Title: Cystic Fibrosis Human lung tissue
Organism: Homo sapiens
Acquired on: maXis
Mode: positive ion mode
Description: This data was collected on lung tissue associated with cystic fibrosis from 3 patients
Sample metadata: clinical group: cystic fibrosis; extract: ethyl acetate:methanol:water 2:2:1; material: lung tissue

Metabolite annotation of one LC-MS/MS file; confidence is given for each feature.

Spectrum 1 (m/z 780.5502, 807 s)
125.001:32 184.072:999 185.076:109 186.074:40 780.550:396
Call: C44H79NO8P+; most likely C44H78NO8P as [M+H]+. No structure assigned. Likely class: Glycerophospholipids. (p = 0.97)

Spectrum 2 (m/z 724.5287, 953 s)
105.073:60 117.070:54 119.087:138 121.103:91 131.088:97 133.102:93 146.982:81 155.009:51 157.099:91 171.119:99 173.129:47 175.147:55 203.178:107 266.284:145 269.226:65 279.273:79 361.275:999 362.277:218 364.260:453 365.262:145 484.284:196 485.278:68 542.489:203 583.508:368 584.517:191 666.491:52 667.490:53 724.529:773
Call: C41H75NO7P+; most likely C41H74NO7P as [M+H]+. No structure assigned. Likely class: Glycerophospholipids. (p = 0.95).
Peak formulas, by exact mass: 724.529 = C41H75NO7P+ precursor; 584.517 = C35H71NO3P+; 583.508 = C39H67O3+; 484.284 = C25H43NO6P+; 364.260 = C18H39NO4P+; 361.275 = C23H37O3+; 269.226 = C20H29+; 266.284 = C18H36N+; 203.178 = C15H23+; 175.147 = C13H19+; 133.102 = C10H13+; 117.070 = C9H9+

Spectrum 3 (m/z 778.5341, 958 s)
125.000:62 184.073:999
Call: Lipid: PC 36:6 (C44H76NO8P, [M+H]+).

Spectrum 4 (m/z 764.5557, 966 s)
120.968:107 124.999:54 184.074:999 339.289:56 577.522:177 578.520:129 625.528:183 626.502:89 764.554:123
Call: ether phosphatidylcholine; PC O-36:6; C44H78NO7P; [M+H]+.
Peak formulas, by exact mass: 764.554 = C44H79NO7P+ precursor; 339.289 = C21H39O3+; 120.968 = C2H2O4P+
